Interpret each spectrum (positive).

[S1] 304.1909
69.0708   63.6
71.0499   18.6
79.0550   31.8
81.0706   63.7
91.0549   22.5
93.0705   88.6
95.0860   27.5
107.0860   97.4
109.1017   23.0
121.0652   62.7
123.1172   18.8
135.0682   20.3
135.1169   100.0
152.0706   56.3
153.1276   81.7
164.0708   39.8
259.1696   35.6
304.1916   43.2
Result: Ion formula C18H26NO3+; adduct and structure open. CE 27.5.
Peak assignments: 304.1916 precursor; 259.1696 C17H23O2+ loss of CH3NO; 164.0708 C9H10NO2+; 153.1276 C10H17O+; 152.0706 C8H10NO2+; 135.1169 C10H15+; 135.0682 C8H9NO+•; 123.1172 C9H15+; 121.0652 C8H9O+; 109.1017 C8H13+; 107.0860 C8H11+; 95.0860 C7H11+; 93.0705 C7H9+; 91.0549 C7H7+; 81.0706 C6H9+; 79.0550 C6H7+; 71.0499 C4H7O+; 69.0708 C5H9+

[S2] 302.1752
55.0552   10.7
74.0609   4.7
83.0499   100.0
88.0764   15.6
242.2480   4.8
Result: Ion formula C18H24NO3+; adduct and structure open. CE 27.5.
Peak assignments: 88.0764 C4H10NO+; 83.0499 C5H7O+; 74.0609 C3H8NO+; 55.0552 C4H7+

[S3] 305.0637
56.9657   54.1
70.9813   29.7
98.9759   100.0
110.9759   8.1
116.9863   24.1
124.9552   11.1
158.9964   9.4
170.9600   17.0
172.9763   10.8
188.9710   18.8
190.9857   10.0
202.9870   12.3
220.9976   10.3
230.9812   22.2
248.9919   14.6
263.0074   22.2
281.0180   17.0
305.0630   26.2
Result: Unassigned. CE 27.5.

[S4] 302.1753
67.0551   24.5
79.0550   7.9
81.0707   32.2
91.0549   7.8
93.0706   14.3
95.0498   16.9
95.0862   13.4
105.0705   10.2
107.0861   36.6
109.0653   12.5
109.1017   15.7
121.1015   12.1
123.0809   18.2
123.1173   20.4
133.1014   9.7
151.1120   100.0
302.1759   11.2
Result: Ion formula C18H24NO3+; adduct and structure open. CE 27.5.
Peak assignments: 302.1759 precursor; 151.1120 C10H15O+; 133.1014 C10H13+; 123.1173 C9H15+; 123.0809 C8H11O+; 121.1015 C9H13+; 109.1017 C8H13+; 109.0653 C7H9O+; 107.0861 C8H11+; 105.0705 C8H9+; 95.0862 C7H11+; 95.0498 C6H7O+; 93.0706 C7H9+; 91.0549 C7H7+; 81.0707 C6H9+; 79.0550 C6H7+; 67.0551 C5H7+

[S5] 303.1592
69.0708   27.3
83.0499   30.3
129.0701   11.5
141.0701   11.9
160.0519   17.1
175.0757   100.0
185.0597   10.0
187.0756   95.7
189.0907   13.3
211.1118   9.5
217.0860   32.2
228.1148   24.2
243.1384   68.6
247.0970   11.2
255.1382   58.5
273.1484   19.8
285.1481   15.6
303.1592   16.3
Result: Ion formula C18H23O4+; adduct and structure open. CE 27.5.
Peak assignments: 303.1592 precursor; 273.1484 C17H21O3+ loss of CH2O; 255.1382 C17H19O2+ loss of CH4O2; 247.0970 C14H15O4+ loss of C4H8; 243.1384 C16H19O2+ loss of C2H4O2; 228.1148 C15H16O2+•; 217.0860 C13H13O3+ loss of C5H10O; 211.1118 C15H15O+ loss of C3H8O3; 189.0907 C12H13O2+; 187.0756 C12H11O2+; 185.0597 C12H9O2+; 175.0757 C11H11O2+; 160.0519 C10H8O2+•; 141.0701 C11H9+; 129.0701 C10H9+; 83.0499 C5H7O+; 69.0708 C5H9+

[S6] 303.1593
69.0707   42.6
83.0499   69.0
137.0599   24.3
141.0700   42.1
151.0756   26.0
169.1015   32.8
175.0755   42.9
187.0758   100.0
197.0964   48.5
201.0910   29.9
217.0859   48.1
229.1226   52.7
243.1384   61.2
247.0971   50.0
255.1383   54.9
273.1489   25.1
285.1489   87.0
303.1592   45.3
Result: Ion formula C18H23O4+; adduct and structure open. CE 27.5.
Peak assignments: 303.1592 precursor; 285.1489 C18H21O3+ loss of H2O; 273.1489 C17H21O3+ loss of CH2O; 255.1383 C17H19O2+ loss of CH4O2; 247.0971 C14H15O4+ loss of C4H8; 243.1384 C16H19O2+ loss of C2H4O2; 229.1226 C15H17O2+ loss of C3H6O2; 217.0859 C13H13O3+ loss of C5H10O; 201.0910 C13H13O2+; 197.0964 C14H13O+; 187.0758 C12H11O2+; 175.0755 C11H11O2+; 169.1015 C13H13+; 151.0756 C9H11O2+; 141.0700 C11H9+; 137.0599 C8H9O2+; 83.0499 C5H7O+; 69.0707 C5H9+

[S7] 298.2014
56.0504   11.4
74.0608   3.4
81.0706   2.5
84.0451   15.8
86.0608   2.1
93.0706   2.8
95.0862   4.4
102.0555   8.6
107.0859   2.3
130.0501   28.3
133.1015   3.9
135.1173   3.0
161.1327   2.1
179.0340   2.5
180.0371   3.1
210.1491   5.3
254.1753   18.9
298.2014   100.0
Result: Ion formula C16H28NO4+; adduct and structure open. CE 27.5.
Peak assignments: 298.2014 precursor; 254.1753 C14H24NO3+ loss of C2H4O; 210.1491 C12H20NO2+ loss of C4H8O2; 161.1327 C12H17+; 135.1173 C10H15+; 133.1015 C10H13+; 130.0501 C5H8NO3+; 107.0859 C8H11+; 102.0555 C4H8NO2+; 95.0862 C7H11+; 93.0706 C7H9+; 86.0608 C4H8NO+; 84.0451 C4H6NO+; 81.0706 C6H9+; 74.0608 C3H8NO+; 56.0504 C3H6N+

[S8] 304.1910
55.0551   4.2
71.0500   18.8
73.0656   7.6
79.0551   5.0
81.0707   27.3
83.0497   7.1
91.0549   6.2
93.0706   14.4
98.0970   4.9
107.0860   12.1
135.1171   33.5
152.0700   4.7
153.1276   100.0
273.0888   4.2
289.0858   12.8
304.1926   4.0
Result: Ion formula C18H26NO3+; adduct and structure open. CE 27.5.
Peak assignments: 304.1926 precursor; 153.1276 C10H17O+; 152.0700 C8H10NO2+; 135.1171 C10H15+; 107.0860 C8H11+; 98.0970 C6H12N+; 93.0706 C7H9+; 91.0549 C7H7+; 83.0497 C5H7O+; 81.0707 C6H9+; 79.0551 C6H7+; 73.0656 C4H9O+; 71.0500 C4H7O+; 55.0551 C4H7+

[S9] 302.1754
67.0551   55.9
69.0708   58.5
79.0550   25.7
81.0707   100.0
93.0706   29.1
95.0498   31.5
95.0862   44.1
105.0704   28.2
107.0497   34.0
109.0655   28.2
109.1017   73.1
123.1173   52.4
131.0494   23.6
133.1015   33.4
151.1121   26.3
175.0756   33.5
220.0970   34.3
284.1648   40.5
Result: Ion formula C18H24NO3+; adduct and structure open. CE 27.5.
Peak assignments: 284.1648 C18H22NO2+ loss of H2O; 220.0970 C12H14NO3+ loss of C6H10; 175.0756 C11H11O2+; 151.1121 C10H15O+; 133.1015 C10H13+; 131.0494 C9H7O+; 123.1173 C9H15+; 109.1017 C8H13+; 109.0655 C7H9O+; 107.0497 C7H7O+; 105.0704 C8H9+; 95.0862 C7H11+; 95.0498 C6H7O+; 93.0706 C7H9+; 81.0707 C6H9+; 79.0550 C6H7+; 69.0708 C5H9+; 67.0551 C5H7+

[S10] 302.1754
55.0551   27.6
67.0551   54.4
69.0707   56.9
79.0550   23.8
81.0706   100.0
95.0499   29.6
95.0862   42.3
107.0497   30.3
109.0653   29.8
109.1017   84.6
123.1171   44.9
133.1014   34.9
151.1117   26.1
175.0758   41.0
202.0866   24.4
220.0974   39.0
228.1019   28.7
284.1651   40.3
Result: Ion formula C18H24NO3+; adduct and structure open. CE 27.5.
Peak assignments: 284.1651 C18H22NO2+ loss of H2O; 228.1019 C14H14NO2+ loss of C4H10O; 220.0974 C12H14NO3+ loss of C6H10; 202.0866 C12H12NO2+; 175.0758 C11H11O2+; 151.1117 C10H15O+; 133.1014 C10H13+; 123.1171 C9H15+; 109.1017 C8H13+; 109.0653 C7H9O+; 107.0497 C7H7O+; 95.0862 C7H11+; 95.0499 C6H7O+; 81.0706 C6H9+; 79.0550 C6H7+; 69.0707 C5H9+; 67.0551 C5H7+; 55.0551 C4H7+

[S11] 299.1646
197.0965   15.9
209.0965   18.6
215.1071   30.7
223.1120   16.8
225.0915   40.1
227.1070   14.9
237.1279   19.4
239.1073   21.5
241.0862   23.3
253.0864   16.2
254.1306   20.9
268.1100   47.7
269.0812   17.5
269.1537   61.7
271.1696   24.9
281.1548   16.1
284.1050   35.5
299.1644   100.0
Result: Ion formula C19H23O3+; adduct and structure open. CE 27.5.
Peak assignments: 299.1644 precursor; 281.1548 C19H21O2+ loss of H2O; 271.1696 C18H23O2+ loss of CO; 269.1537 C18H21O2+ loss of CH2O; 254.1306 C17H18O2+•; 241.0862 C15H13O3+ loss of C4H10; 239.1073 C16H15O2+ loss of C3H8O; 237.1279 C17H17O+ loss of C2H6O2; 227.1070 C15H15O2+ loss of C4H8O; 225.0915 C15H13O2+ loss of C4H10O; 223.1120 C16H15O+ loss of C3H8O2; 215.1071 C14H15O2+ loss of C5H8O; 209.0965 C15H13O+ loss of C4H10O2; 197.0965 C14H13O+

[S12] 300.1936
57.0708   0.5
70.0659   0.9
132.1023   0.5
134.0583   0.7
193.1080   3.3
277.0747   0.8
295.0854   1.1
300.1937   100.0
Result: No annotation. CE 27.5.

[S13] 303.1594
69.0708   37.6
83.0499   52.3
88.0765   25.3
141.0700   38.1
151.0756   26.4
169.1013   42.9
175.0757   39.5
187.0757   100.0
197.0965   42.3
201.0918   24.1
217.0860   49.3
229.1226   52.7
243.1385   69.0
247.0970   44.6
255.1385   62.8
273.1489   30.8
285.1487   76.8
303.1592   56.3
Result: The ion is best explained as C18H23O4+. CE 27.5.
Peak assignments: 303.1592 precursor; 285.1487 C18H21O3+ loss of H2O; 273.1489 C17H21O3+ loss of CH2O; 255.1385 C17H19O2+ loss of CH4O2; 247.0970 C14H15O4+ loss of C4H8; 243.1385 C16H19O2+ loss of C2H4O2; 229.1226 C15H17O2+ loss of C3H6O2; 217.0860 C13H13O3+ loss of C5H10O; 201.0918 C13H13O2+; 197.0965 C14H13O+; 187.0757 C12H11O2+; 175.0757 C11H11O2+; 169.1013 C13H13+; 151.0756 C9H11O2+; 141.0700 C11H9+; 83.0499 C5H7O+; 69.0708 C5H9+

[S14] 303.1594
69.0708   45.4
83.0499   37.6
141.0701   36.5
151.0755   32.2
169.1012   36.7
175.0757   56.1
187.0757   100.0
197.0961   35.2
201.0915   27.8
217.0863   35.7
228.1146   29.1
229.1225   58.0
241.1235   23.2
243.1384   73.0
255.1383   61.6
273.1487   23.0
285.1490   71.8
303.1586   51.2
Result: Ion formula C18H23O4+; adduct and structure open. CE 27.5.
Peak assignments: 303.1586 precursor; 285.1490 C18H21O3+ loss of H2O; 273.1487 C17H21O3+ loss of CH2O; 255.1383 C17H19O2+ loss of CH4O2; 243.1384 C16H19O2+ loss of C2H4O2; 241.1235 C16H17O2+ loss of C2H6O2; 229.1225 C15H17O2+ loss of C3H6O2; 228.1146 C15H16O2+•; 217.0863 C13H13O3+ loss of C5H10O; 201.0915 C13H13O2+; 197.0961 C14H13O+; 187.0757 C12H11O2+; 175.0757 C11H11O2+; 169.1012 C13H13+; 151.0755 C9H11O2+; 141.0701 C11H9+; 83.0499 C5H7O+; 69.0708 C5H9+

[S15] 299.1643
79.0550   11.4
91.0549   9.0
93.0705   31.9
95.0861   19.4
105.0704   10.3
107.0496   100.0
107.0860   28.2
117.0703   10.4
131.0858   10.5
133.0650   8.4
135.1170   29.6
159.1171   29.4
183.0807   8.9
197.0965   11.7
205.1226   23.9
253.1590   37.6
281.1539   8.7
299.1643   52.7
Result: Ion formula C19H23O3+; adduct and structure open. CE 27.5.
Peak assignments: 299.1643 precursor; 281.1539 C19H21O2+ loss of H2O; 253.1590 C18H21O+ loss of CH2O2; 205.1226 C13H17O2+ loss of C6H6O; 197.0965 C14H13O+; 183.0807 C13H11O+; 159.1171 C12H15+; 135.1170 C10H15+; 133.0650 C9H9O+; 131.0858 C10H11+; 117.0703 C9H9+; 107.0860 C8H11+; 107.0496 C7H7O+; 105.0704 C8H9+; 95.0861 C7H11+; 93.0705 C7H9+; 91.0549 C7H7+; 79.0550 C6H7+

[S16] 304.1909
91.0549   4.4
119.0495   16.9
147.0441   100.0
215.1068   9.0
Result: Ion formula C18H26NO3+; adduct and structure open. CE 27.5.
Peak assignments: 215.1068 C14H15O2+ loss of C4H11NO; 147.0441 C9H7O2+; 119.0495 C8H7O+; 91.0549 C7H7+

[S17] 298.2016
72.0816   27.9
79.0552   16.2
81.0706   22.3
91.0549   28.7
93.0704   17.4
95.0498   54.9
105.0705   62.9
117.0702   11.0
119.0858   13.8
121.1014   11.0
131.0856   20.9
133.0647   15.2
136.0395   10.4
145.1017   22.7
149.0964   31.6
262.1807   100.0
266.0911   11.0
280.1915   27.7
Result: Likely formula C16H27NO4 ([M+H]+, ion C16H28NO4+). CE 27.5.
Possible structures for C16H27NO4 [M+H]+ (probability): 43% CC(O)C(O)C=CC=CCCC=CC(=O)NCC(C)(C)O; 16% CC(O)C=CC=CC(O)CCC=CC(=O)NCC(C)(C)O; 6% CC(O)C=CC(O)C=CCCC=CC(=O)NCC(C)(C)O; 35% other
Peak assignments: 280.1915 C16H26NO3+ loss of H2O; 262.1807 C16H24NO2+ loss of 2 H2O; 149.0964 C10H13O+; 145.1017 C11H13+; 136.0395 C7H6NO2+; 133.0647 C9H9O+; 131.0856 C10H11+; 121.1014 C9H13+; 119.0858 C9H11+; 117.0702 C9H9+; 105.0705 C8H9+; 95.0498 C6H7O+; 93.0704 C7H9+; 91.0549 C7H7+; 81.0706 C6H9+; 79.0552 C6H7+; 72.0816 C4H10N+

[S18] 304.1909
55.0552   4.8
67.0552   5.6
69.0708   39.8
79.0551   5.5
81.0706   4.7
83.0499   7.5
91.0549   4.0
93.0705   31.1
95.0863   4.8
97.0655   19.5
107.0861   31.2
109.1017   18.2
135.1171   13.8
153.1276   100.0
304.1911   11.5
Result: Ion formula C18H26NO3+; adduct and structure open. CE 27.5.
Peak assignments: 304.1911 precursor; 153.1276 C10H17O+; 135.1171 C10H15+; 109.1017 C8H13+; 107.0861 C8H11+; 97.0655 C6H9O+; 95.0863 C7H11+; 93.0705 C7H9+; 91.0549 C7H7+; 83.0499 C5H7O+; 81.0706 C6H9+; 79.0551 C6H7+; 69.0708 C5H9+; 67.0552 C5H7+; 55.0552 C4H7+

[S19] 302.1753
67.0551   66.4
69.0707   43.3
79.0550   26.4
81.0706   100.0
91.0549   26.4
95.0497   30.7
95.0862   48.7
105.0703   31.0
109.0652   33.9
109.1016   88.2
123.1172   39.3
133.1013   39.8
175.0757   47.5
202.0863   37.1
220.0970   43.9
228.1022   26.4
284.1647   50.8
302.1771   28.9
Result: Ion formula C18H24NO3+; adduct and structure open. CE 27.5.
Peak assignments: 302.1771 precursor; 284.1647 C18H22NO2+ loss of H2O; 228.1022 C14H14NO2+ loss of C4H10O; 220.0970 C12H14NO3+ loss of C6H10; 202.0863 C12H12NO2+; 175.0757 C11H11O2+; 133.1013 C10H13+; 123.1172 C9H15+; 109.1016 C8H13+; 109.0652 C7H9O+; 105.0703 C8H9+; 95.0862 C7H11+; 95.0497 C6H7O+; 91.0549 C7H7+; 81.0706 C6H9+; 79.0550 C6H7+; 69.0707 C5H9+; 67.0551 C5H7+

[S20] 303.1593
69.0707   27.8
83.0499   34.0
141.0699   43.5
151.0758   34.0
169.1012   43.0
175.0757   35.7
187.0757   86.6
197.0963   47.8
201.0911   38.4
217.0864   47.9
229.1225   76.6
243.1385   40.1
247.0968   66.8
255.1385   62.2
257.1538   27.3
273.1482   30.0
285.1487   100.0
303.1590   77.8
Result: Ion formula C18H23O4+; adduct and structure open. CE 27.5.
Peak assignments: 303.1590 precursor; 285.1487 C18H21O3+ loss of H2O; 257.1538 C17H21O2+ loss of CH2O2; 255.1385 C17H19O2+ loss of CH4O2; 247.0968 C14H15O4+ loss of C4H8; 243.1385 C16H19O2+ loss of C2H4O2; 229.1225 C15H17O2+ loss of C3H6O2; 217.0864 C13H13O3+ loss of C5H10O; 201.0911 C13H13O2+; 197.0963 C14H13O+; 187.0757 C12H11O2+; 175.0757 C11H11O2+; 169.1012 C13H13+; 151.0758 C9H11O2+; 141.0699 C11H9+; 83.0499 C5H7O+; 69.0707 C5H9+

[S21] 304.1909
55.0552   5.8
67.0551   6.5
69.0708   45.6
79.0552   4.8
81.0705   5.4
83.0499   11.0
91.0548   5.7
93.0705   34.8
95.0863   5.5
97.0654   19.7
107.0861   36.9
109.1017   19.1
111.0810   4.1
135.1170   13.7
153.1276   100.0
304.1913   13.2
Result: Ion formula C18H26NO3+; adduct and structure open. CE 27.5.
Peak assignments: 304.1913 precursor; 153.1276 C10H17O+; 135.1170 C10H15+; 111.0810 C7H11O+; 109.1017 C8H13+; 107.0861 C8H11+; 97.0654 C6H9O+; 95.0863 C7H11+; 93.0705 C7H9+; 91.0548 C7H7+; 83.0499 C5H7O+; 81.0705 C6H9+; 79.0552 C6H7+; 69.0708 C5H9+; 67.0551 C5H7+; 55.0552 C4H7+

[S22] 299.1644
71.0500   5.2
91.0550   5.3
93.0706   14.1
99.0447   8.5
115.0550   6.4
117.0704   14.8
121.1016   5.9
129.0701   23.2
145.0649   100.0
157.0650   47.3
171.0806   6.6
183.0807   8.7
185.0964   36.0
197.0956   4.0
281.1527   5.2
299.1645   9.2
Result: Ion formula C19H23O3+; adduct and structure open. CE 27.5.
Peak assignments: 299.1645 precursor; 185.0964 C13H13O+; 183.0807 C13H11O+; 171.0806 C12H11O+; 157.0650 C11H9O+; 145.0649 C10H9O+; 129.0701 C10H9+; 121.1016 C9H13+; 117.0704 C9H9+; 115.0550 C9H7+; 99.0447 C5H7O2+; 93.0706 C7H9+; 91.0550 C7H7+; 71.0500 C4H7O+

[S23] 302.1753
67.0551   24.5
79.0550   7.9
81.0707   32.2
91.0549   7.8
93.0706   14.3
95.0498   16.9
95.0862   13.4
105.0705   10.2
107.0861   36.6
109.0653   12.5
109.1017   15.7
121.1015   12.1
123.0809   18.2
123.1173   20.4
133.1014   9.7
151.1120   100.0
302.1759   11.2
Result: Ion formula C18H24NO3+; adduct and structure open. CE 27.5.
Peak assignments: 302.1759 precursor; 151.1120 C10H15O+; 133.1014 C10H13+; 123.1173 C9H15+; 123.0809 C8H11O+; 121.1015 C9H13+; 109.1017 C8H13+; 109.0653 C7H9O+; 107.0861 C8H11+; 105.0705 C8H9+; 95.0862 C7H11+; 95.0498 C6H7O+; 93.0706 C7H9+; 91.0549 C7H7+; 81.0707 C6H9+; 79.0550 C6H7+; 67.0551 C5H7+

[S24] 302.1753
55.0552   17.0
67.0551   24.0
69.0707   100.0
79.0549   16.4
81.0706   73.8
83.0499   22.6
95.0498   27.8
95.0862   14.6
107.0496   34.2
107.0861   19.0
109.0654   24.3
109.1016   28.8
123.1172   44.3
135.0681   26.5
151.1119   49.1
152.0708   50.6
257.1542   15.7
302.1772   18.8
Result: Ion formula C18H24NO3+; adduct and structure open. CE 27.5.
Peak assignments: 302.1772 precursor; 257.1542 C17H21O2+ loss of CH3NO; 152.0708 C8H10NO2+; 151.1119 C10H15O+; 135.0681 C8H9NO+•; 123.1172 C9H15+; 109.1016 C8H13+; 109.0654 C7H9O+; 107.0861 C8H11+; 107.0496 C7H7O+; 95.0862 C7H11+; 95.0498 C6H7O+; 83.0499 C5H7O+; 81.0706 C6H9+; 79.0549 C6H7+; 69.0707 C5H9+; 67.0551 C5H7+; 55.0552 C4H7+

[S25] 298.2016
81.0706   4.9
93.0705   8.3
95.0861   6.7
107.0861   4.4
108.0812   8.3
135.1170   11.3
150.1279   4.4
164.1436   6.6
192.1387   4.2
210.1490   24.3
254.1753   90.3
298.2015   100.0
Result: Ion formula C16H28NO4+; adduct and structure open. CE 27.5.
Peak assignments: 298.2015 precursor; 254.1753 C14H24NO3+ loss of C2H4O; 210.1490 C12H20NO2+ loss of C4H8O2; 192.1387 C12H18NO+; 164.1436 C11H18N+; 150.1279 C10H16N+; 135.1170 C10H15+; 108.0812 C7H10N+; 107.0861 C8H11+; 95.0861 C7H11+; 93.0705 C7H9+; 81.0706 C6H9+

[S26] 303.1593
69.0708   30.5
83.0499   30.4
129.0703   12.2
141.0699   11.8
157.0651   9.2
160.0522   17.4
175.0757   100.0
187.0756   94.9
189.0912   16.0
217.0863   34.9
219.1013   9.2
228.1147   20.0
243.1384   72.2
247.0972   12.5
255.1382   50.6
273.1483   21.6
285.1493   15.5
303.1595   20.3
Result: Ion formula C18H23O4+; adduct and structure open. CE 27.5.
Peak assignments: 303.1595 precursor; 285.1493 C18H21O3+ loss of H2O; 273.1483 C17H21O3+ loss of CH2O; 255.1382 C17H19O2+ loss of CH4O2; 247.0972 C14H15O4+ loss of C4H8; 243.1384 C16H19O2+ loss of C2H4O2; 228.1147 C15H16O2+•; 219.1013 C13H15O3+ loss of C5H8O; 217.0863 C13H13O3+ loss of C5H10O; 189.0912 C12H13O2+; 187.0756 C12H11O2+; 175.0757 C11H11O2+; 160.0522 C10H8O2+•; 157.0651 C11H9O+; 141.0699 C11H9+; 129.0703 C10H9+; 83.0499 C5H7O+; 69.0708 C5H9+

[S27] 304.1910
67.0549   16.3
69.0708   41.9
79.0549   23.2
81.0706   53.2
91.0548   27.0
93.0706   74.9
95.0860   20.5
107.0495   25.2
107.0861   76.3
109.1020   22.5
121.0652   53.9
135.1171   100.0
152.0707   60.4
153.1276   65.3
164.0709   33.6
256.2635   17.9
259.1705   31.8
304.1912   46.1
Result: Ion formula C18H26NO3+; adduct and structure open. CE 27.5.
Peak assignments: 304.1912 precursor; 259.1705 C17H23O2+ loss of CH3NO; 164.0709 C9H10NO2+; 153.1276 C10H17O+; 152.0707 C8H10NO2+; 135.1171 C10H15+; 121.0652 C8H9O+; 109.1020 C8H13+; 107.0861 C8H11+; 107.0495 C7H7O+; 95.0860 C7H11+; 93.0706 C7H9+; 91.0548 C7H7+; 81.0706 C6H9+; 79.0549 C6H7+; 69.0708 C5H9+; 67.0549 C5H7+

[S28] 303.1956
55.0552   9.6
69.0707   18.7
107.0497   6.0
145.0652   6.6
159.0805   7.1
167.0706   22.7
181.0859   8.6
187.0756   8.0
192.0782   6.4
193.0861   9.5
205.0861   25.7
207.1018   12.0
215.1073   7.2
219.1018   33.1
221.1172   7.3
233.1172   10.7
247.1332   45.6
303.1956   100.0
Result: Ion formula C19H27O3+; adduct and structure open. CE 27.5.
Peak assignments: 303.1956 precursor; 247.1332 C15H19O3+ loss of C4H8; 233.1172 C14H17O3+ loss of C5H10; 221.1172 C13H17O3+ loss of C6H10; 219.1018 C13H15O3+ loss of C6H12; 215.1073 C14H15O2+ loss of C5H12O; 207.1018 C12H15O3+ loss of C7H12; 205.0861 C12H13O3+ loss of C7H14; 193.0861 C11H13O3+; 192.0782 C11H12O3+•; 187.0756 C12H11O2+; 181.0859 C10H13O3+; 167.0706 C9H11O3+; 159.0805 C11H11O+; 145.0652 C10H9O+; 107.0497 C7H7O+; 69.0707 C5H9+; 55.0552 C4H7+

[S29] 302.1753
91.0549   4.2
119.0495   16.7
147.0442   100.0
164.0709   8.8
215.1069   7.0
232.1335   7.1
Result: Ion formula C18H24NO3+; adduct and structure open. CE 27.5.
Peak assignments: 232.1335 C14H18NO2+ loss of C4H6O; 215.1069 C14H15O2+ loss of C4H9NO; 164.0709 C9H10NO2+; 147.0442 C9H7O2+; 119.0495 C8H7O+; 91.0549 C7H7+

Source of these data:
Study organism: Zanthoxylum armatum
Instrument: Q Exactive
Title: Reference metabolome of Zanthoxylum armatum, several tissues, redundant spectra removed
